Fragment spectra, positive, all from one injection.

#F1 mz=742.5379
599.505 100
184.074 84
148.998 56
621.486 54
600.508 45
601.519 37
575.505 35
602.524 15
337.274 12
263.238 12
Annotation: The ion is C41H77NO8P+. Class: Glycerophospholipids. (p = 0.94). Elutes at 9.8 min.
Peak formulas, by exact mass: m/z 621.486 C34H70O7P+; m/z 601.519 C39H69O4+; m/z 599.505 C39H67O4+; m/z 575.505 C37H67O4+; m/z 337.274 C21H37O3+; m/z 263.238 C18H31O+; m/z 184.074 C5H15NO4P+

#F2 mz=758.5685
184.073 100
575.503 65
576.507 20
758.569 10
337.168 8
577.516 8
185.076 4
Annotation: Fragments are those of a phosphatidylcholine. Mass fits PC 34:2, C42H80NO8P, as [M+H]+. Elutes at 11.3 min.
Peak formulas, by exact mass: m/z 758.569 precursor; m/z 575.503 C37H67O4+; m/z 184.073 C5H15NO4P+

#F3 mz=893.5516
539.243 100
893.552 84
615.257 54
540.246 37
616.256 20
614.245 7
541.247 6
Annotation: Not annotated. Elutes at 12.8 min.

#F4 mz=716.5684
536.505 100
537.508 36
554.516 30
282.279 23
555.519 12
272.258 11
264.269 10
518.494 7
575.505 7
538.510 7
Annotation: Likely formula C40H77NO9 ([M+H]+, ion C40H78NO9+). Class: Sphingolipids. (p = 0.99). Elutes at 10.1 min.
Peak formulas, by exact mass: m/z 575.505 C37H67O4+; m/z 554.516 C34H68NO4+; m/z 536.505 C34H66NO3+; m/z 518.494 C34H64NO2+; m/z 282.279 C18H36NO+; m/z 272.258 C16H34NO2+; m/z 264.269 C18H34N+

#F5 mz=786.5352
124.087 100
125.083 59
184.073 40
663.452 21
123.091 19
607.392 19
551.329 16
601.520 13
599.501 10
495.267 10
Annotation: Unknown. Elutes at 11.8 min.

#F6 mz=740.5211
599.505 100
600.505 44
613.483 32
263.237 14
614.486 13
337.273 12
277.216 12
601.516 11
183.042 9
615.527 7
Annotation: Level 3: PE 36:4 | C41H74NO8P | [M+H]+. Elutes at 10.8 min.
Peak formulas, by exact mass: m/z 601.516 C39H69O4+; m/z 599.505 C39H67O4+; m/z 337.273 C21H37O3+; m/z 277.216 C18H29O2+; m/z 263.237 C18H31O+; m/z 183.042 C5H12O5P+

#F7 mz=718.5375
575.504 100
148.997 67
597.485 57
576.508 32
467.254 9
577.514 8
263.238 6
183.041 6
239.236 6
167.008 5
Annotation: [M+NH4]+ of C39H73O8P: 1-palmitoyl-2-linoleoyl-glycero-3-phosphoethanol, CCCCCC=CCC=CCCCCCCCC(=O)OC(COC(=O)CCCCCCCCCCCCCCC)COP(=O)(O)OCC, or an isomer much like it. Class: Glycerophospholipids. (p = 0.93). Elutes at 11.0 min.
Peak formulas, by exact mass: m/z 597.485 C32H70O7P+; m/z 575.504 C37H67O4+; m/z 263.238 C18H31O+; m/z 239.236 C16H31O+; m/z 183.041 C5H12O5P+
Ranked candidates for C39H73O8P [M+NH4]+: 1-palmitoyl-2-linoleoyl-glycero-3-phosphoethanol, CCCCCC=CCC=CCCCCCCCC(=O)OC(COC(=O)CCCCCCCCCCCCCCC)COP(=O)(O)OCC: 0.48; CCCCCC=CCC=CCCCCCCCC(=O)OCC(COP(=O)(O)OCC)OC(=O)CCCCCCCCCCCCCCC: 0.08; something else: 0.44

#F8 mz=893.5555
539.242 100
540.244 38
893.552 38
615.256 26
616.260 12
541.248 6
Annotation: Not annotated. Elutes at 12.2 min.

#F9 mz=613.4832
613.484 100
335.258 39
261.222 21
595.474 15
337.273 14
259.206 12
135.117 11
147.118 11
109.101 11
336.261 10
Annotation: The ion is C39H65O5+. Class: Glycerolipids. (p = 1.00). Elutes at 10.2 min.
Peak formulas, by exact mass: m/z 613.484 precursor; m/z 595.474 C39H63O4+ (loss of H2O); m/z 337.273 C21H37O3+; m/z 335.258 C21H35O3+; m/z 261.222 C18H29O+; m/z 259.206 C18H27O+; m/z 147.118 C11H15+; m/z 135.117 C10H15+; m/z 109.101 C8H13+

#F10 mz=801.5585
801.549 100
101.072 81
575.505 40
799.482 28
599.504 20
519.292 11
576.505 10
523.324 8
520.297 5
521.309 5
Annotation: Unassigned. Elutes at 10.9 min.

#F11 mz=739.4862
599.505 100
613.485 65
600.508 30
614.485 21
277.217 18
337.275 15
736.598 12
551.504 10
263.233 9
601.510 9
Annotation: Not annotated. Elutes at 10.7 min.

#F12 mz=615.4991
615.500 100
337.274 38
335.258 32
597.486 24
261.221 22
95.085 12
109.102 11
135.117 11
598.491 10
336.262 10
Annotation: Ion formula probably C39H67O5+. Elutes at 10.0 min.
Peak formulas, by exact mass: m/z 615.500 precursor; m/z 597.486 C39H65O4+ (loss of H2O); m/z 337.274 C21H37O3+; m/z 335.258 C21H35O3+; m/z 261.221 C18H29O+; m/z 135.117 C10H15+; m/z 109.102 C8H13+; m/z 95.085 C7H11+

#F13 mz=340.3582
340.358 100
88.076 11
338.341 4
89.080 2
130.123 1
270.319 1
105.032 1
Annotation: Likely formula C22H45NO ([M+H]+, ion C22H46NO+). (p = 0.96). Elutes at 10.0 min.
Peak formulas, by exact mass: m/z 340.358 precursor; m/z 130.123 C7H16NO+; m/z 88.076 C4H10NO+
Ranked candidates for C22H45NO [M+H]+: N-octadecylbutanamide, CCCCCCCCCCCCCCCCCCNC(=O)CCC: 0.11; 4-octadecylmorpholine, CCCCCCCCCCCCCCCCCCN1CCOCC1: 0.06; 2-methyl-N-octadecylpropanamide, CCCCCCCCCCCCCCCCCCNC(=O)C(C)C: 0.03; something else: 0.80

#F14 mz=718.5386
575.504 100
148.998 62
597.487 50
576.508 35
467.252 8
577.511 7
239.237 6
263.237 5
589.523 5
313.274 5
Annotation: [M+NH4]+ of C39H73O8P: 1-palmitoyl-2-linoleoyl-glycero-3-phosphoethanol, CCCCCC=CCC=CCCCCCCCC(=O)OC(COC(=O)CCCCCCCCCCCCCCC)COP(=O)(O)OCC, or an isomer much like it. (p = 0.93). Elutes at 10.4 min.
Peak formulas, by exact mass: m/z 597.487 C32H70O7P+; m/z 589.523 C38H69O4+; m/z 575.504 C37H67O4+; m/z 313.274 C19H37O3+; m/z 263.237 C18H31O+; m/z 239.237 C16H31O+
Ranked candidates for C39H73O8P [M+NH4]+: 1-palmitoyl-2-linoleoyl-glycero-3-phosphoethanol, CCCCCC=CCC=CCCCCCCCC(=O)OC(COC(=O)CCCCCCCCCCCCCCC)COP(=O)(O)OCC: 0.48; CCCCCC=CCC=CCCCCCCCC(=O)OCC(COP(=O)(O)OCC)OC(=O)CCCCCCCCCCCCCCC: 0.08; something else: 0.44

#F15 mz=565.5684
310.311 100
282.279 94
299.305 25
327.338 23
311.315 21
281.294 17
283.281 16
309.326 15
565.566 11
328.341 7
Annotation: Likely formula C36H72N2O2 ([M+H]+, ion C36H73N2O2+). Class: Fatty Acyls. (p = 0.99). Elutes at 13.1 min.
Peak formulas, by exact mass: m/z 565.566 precursor; m/z 327.338 C20H43N2O+; m/z 310.311 C20H40NO+; m/z 309.326 C20H41N2+; m/z 299.305 C18H39N2O+; m/z 282.279 C18H36NO+; m/z 281.294 C18H37N2+
Ranked candidates for C36H72N2O2 [M+H]+: N-[2-(hexadecanoylamino)ethyl]octadecanamide, CCCCCCCCCCCCCCCCCC(=O)NCCNC(=O)CCCCCCCCCCCCCCC: 0.61; something else: 0.39

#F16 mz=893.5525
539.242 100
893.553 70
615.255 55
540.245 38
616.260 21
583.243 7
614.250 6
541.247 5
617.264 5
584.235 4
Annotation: Unknown. Elutes at 12.7 min.

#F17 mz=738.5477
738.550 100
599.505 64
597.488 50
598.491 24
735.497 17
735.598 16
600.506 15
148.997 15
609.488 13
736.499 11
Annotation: Lipid HexCer 34:1;O3 (C40H77NO9, [M+Na]+); chains and positions are not fixed. This ion alone may not settle the call. (p = 0.90). Elutes at 10.1 min.

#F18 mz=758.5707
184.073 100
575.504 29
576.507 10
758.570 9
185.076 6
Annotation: PC 34:2, C42H80NO8P, [M+H]+; phosphatidylcholine by its class-specific fragments. Only the total of carbons and double bonds is known. Elutes at 10.8 min.
Peak formulas, by exact mass: m/z 758.570 precursor; m/z 575.504 C37H67O4+; m/z 184.073 C5H15NO4P+

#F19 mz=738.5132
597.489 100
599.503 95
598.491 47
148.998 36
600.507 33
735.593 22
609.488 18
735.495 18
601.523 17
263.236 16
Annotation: The ion is C41H73NO8P+. Class: Glycerophospholipids. (p = 0.96). Elutes at 10.1 min.
Peak formulas, by exact mass: m/z 601.523 C39H69O4+; m/z 599.503 C39H67O4+; m/z 597.489 C39H65O4+; m/z 263.236 C18H31O+

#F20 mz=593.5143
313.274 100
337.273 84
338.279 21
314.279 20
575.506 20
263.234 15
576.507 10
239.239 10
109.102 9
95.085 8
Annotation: Likely formula C37H68O5 ([M+H]+, ion C37H69O5+). (p = 1.00). Elutes at 11.2 min.
Peak formulas, by exact mass: m/z 575.506 C37H67O4+ (loss of H2O); m/z 337.273 C21H37O3+; m/z 313.274 C19H37O3+; m/z 109.102 C8H13+; m/z 95.085 C7H11+

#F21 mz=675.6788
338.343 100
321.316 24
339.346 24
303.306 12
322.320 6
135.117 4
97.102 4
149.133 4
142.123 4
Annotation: The ion is C44H87N2O2+. Class: Fatty Acyls. (p = 1.00). Elutes at 9.8 min.
Peak formulas, by exact mass: m/z 338.343 C22H44NO+; m/z 321.316 C22H41O+; m/z 303.306 C22H39+; m/z 149.133 C11H17+; m/z 142.123 C8H16NO+; m/z 135.117 C10H15+; m/z 97.102 C7H13+

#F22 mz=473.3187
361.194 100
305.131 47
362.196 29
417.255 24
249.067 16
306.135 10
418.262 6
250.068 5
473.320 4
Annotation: Likely formula C29H45O3P ([M+H]+, ion C29H46O3P+). Class: Benzene and substituted derivatives. (p = 0.94). Elutes at 9.8 min.
Peak formulas, by exact mass: m/z 473.320 precursor; m/z 417.255 C25H38O3P+ (loss of C4H8); m/z 361.194 C21H30O3P+; m/z 305.131 C17H22O3P+; m/z 249.067 C13H14O3P+
Ranked candidates for C29H45O3P [M+H]+: CC(C)(C)c1ccc(OP(C)(=O)Oc2ccc(C(C)(C)C)cc2C(C)(C)C)c(C(C)(C)C)c1: 0.25; bis(2,4-ditert-butylphenyl) methyl phosphite, COP(Oc1ccc(C(C)(C)C)cc1C(C)(C)C)Oc1ccc(C(C)(C)C)cc1C(C)(C)C: 0.14; Cc1cc(C(C)(C)C)c(OP(O)Oc2ccc(C(C)(C)C)cc2C(C)(C)C)c(C(C)(C)C)c1: 0.11; something else: 0.50

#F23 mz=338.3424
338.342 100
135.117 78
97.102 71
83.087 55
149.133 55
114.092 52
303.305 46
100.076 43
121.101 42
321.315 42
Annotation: The ion is C22H44NO+. Class: Fatty Acyls. (p = 1.00). Elutes at 9.7 min.
Peak formulas, by exact mass: m/z 338.342 precursor; m/z 321.315 C22H41O+ (loss of NH3); m/z 303.305 C22H39+ (loss of H2O + NH3); m/z 149.133 C11H17+; m/z 135.117 C10H15+; m/z 121.101 C9H13+; m/z 114.092 C6H12NO+; m/z 100.076 C5H10NO+; m/z 97.102 C7H13+; m/z 83.087 C6H11+

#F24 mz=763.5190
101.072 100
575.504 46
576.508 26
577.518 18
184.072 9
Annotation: Unknown. Elutes at 11.8 min.

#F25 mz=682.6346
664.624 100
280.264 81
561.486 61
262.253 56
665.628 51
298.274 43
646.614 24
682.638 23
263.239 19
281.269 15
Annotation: Likely formula C42H83NO5 ([M+H]+, ion C42H84NO5+). Class: Sphingolipids. (p = 0.97). Elutes at 10.1 min.
Peak formulas, by exact mass: m/z 682.638 precursor; m/z 664.624 C42H82NO4+ (loss of H2O); m/z 646.614 C42H80NO3+ (loss of 2 H2O); m/z 298.274 C18H36NO2+; m/z 280.264 C18H34NO+; m/z 263.239 C18H31O+; m/z 262.253 C18H32N+

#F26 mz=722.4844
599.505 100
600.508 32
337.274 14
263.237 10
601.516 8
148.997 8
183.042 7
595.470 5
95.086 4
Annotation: No annotation. Elutes at 9.9 min.

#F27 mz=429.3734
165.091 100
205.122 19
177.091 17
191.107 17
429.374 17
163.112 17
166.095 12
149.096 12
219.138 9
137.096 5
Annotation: The ion is C29H49O2+. Class: Prenol lipids. (p = 0.99). Elutes at 10.7 min.
Peak formulas, by exact mass: m/z 429.374 precursor; m/z 219.138 C14H19O2+; m/z 205.122 C13H17O2+; m/z 191.107 C12H15O2+; m/z 177.091 C11H13O2+; m/z 165.091 C10H13O2+; m/z 163.112 C11H15O+; m/z 149.096 C10H13O+; m/z 137.096 C9H13O+
Ranked candidates: Cc1c(C)c2c(c(C)c1O)C=CC(C)(CCCC(C)CCCC(C)CCCC(C)C)O2 as [M+H]+: 0.12; Tocopherylquinone, CC1=C(C)C(=O)C(CCC(C)(O)CCCC(C)CCCC(C)CCCC(C)C)=C(C)C1=O as [M+H-H2O]+: 0.09; Cc1c(C)c2c(c(C)c1O)CCC(C)(CCCC(C)CCCC(C)CCCC(C)(C)O)O2 as [M+H-H2O]+: 0.04; 13-hydroxy-alpha-tocopherol, Cc1c(C)c2c(c(C)c1O)CCC(C)(CCCC(C)CCCC(C)CCCC(C)CO)O2 as [M+H-H2O]+: 0.03; something else: 0.72

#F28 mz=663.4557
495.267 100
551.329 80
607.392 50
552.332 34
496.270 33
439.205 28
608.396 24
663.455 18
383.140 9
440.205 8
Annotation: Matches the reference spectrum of Tris(2,4-di-tert-butylphenyl)phosphate. Formula C42H63O4P, ion [M+H]+, structure CC(C)(C)c1ccc(OP(=O)(Oc2ccc(C(C)(C)C)cc2C(C)(C)C)Oc2ccc(C(C)(C)C)cc2C(C)(C)C)c(C(C)(C)C)c1. Class: Organic acids and derivatives > Organic phosphoric acids and derivatives. Elutes at 11.8 min.
Peak formulas, by exact mass: m/z 663.455 precursor; m/z 607.392 C38H56O4P+ (loss of C4H8); m/z 551.329 C34H48O4P+; m/z 495.267 C30H40O4P+; m/z 439.205 C26H32O4P+; m/z 383.140 C22H24O4P+

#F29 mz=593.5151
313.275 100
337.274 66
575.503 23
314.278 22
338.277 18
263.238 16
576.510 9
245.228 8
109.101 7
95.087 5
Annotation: Likely formula C37H68O5 ([M+H]+, ion C37H69O5+). Class: Glycerolipids. (p = 1.00). Elutes at 10.6 min.
Peak formulas, by exact mass: m/z 575.503 C37H67O4+ (loss of H2O); m/z 337.274 C21H37O3+; m/z 313.275 C19H37O3+; m/z 263.238 C18H31O+; m/z 245.228 C18H29+; m/z 109.101 C8H13+; m/z 95.087 C7H11+

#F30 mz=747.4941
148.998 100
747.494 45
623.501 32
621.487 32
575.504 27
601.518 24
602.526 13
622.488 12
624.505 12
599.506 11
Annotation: Likely formula C41H73O8P ([M+Na]+, ion C41H73NaO8P+). (p = 0.93). Elutes at 11.6 min.
Peak formulas, by exact mass: m/z 747.494 precursor; m/z 623.501 C39H68NaO4+; m/z 148.998 C2H7NaO4P+
Ranked candidates for C41H73O8P [M+Na]+: CCCCCC=CCC=CCCCCCCCC(=O)OCC(COP(=O)(O)OCC)OC(=O)CCCCCCCC=CCC=CCCCCC: 0.30; CCCC=CCC=CCCCCCCCC(=O)OCC(COP(=O)(O)OCC)OC(=O)CCCCCCCCCC=CCC=CCCCCC: 0.07; CCCCC=CCC=CCCCCCCCC(=O)OCC(COP(=O)(O)OCC)OC(=O)CCCCCCCC=CCC=CCCCCCC: 0.03; something else: 0.60

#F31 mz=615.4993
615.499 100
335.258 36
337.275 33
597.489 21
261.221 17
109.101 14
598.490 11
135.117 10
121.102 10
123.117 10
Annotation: The ion is C39H67O5+. (p = 1.00). Elutes at 10.5 min.
Peak formulas, by exact mass: m/z 615.499 precursor; m/z 597.489 C39H65O4+ (loss of H2O); m/z 337.275 C21H37O3+; m/z 335.258 C21H35O3+; m/z 261.221 C18H29O+; m/z 135.117 C10H15+; m/z 123.117 C9H15+; m/z 121.102 C9H13+; m/z 109.101 C8H13+

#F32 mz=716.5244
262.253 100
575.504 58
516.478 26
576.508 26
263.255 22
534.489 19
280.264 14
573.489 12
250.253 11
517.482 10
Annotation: Lipid: PE 34:2 (C39H74NO8P, [M+H]+). Elutes at 9.9 min.
Peak formulas, by exact mass: m/z 575.504 C37H67O4+; m/z 573.489 C37H65O4+; m/z 534.489 C34H64NO3+; m/z 516.478 C34H62NO2+; m/z 280.264 C18H34NO+; m/z 262.253 C18H32N+; m/z 250.253 C17H32N+

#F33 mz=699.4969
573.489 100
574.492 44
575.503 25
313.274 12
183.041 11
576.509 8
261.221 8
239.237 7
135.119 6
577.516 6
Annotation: Likely formula C39H71O8P ([M+H]+, ion C39H72O8P+). Class: Glycerophospholipids. (p = 0.98). Elutes at 9.9 min.
Peak formulas, by exact mass: m/z 577.516 C37H69O4+; m/z 575.503 C37H67O4+; m/z 573.489 C37H65O4+; m/z 313.274 C19H37O3+; m/z 261.221 C18H29O+; m/z 239.237 C16H31O+; m/z 183.041 C5H12O5P+
Ranked candidates for C39H71O8P [M+H]+: CCC=CCC=CCC=CCCCCCCCC(=O)OC(COC(=O)CCCCCCCCCCCCCCC)COP(=O)(O)OCC: 0.30; CCC=CCC=CCC=CCCCCCCCC(=O)OCC(COP(=O)(O)OCC)OC(=O)CCCCCCCCCCCCCCC (in silico): 0.04; something else: 0.66

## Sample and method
Source given for the study: food metagenome
Acquired on: maXis
Preparation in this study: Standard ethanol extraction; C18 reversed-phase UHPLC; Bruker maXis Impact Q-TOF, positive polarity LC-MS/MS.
Method: C18 RP-UHPLC, positive mode LC-MS/MS, Bruker maXis Impact
Material: small red bell pepper with peel
Extract: ethanol
Study: GFOP - Food - Plate2 fruit vegetable
Tags: Global FoodOmics, GFOP, Food, fruit, vegetable, microbiome
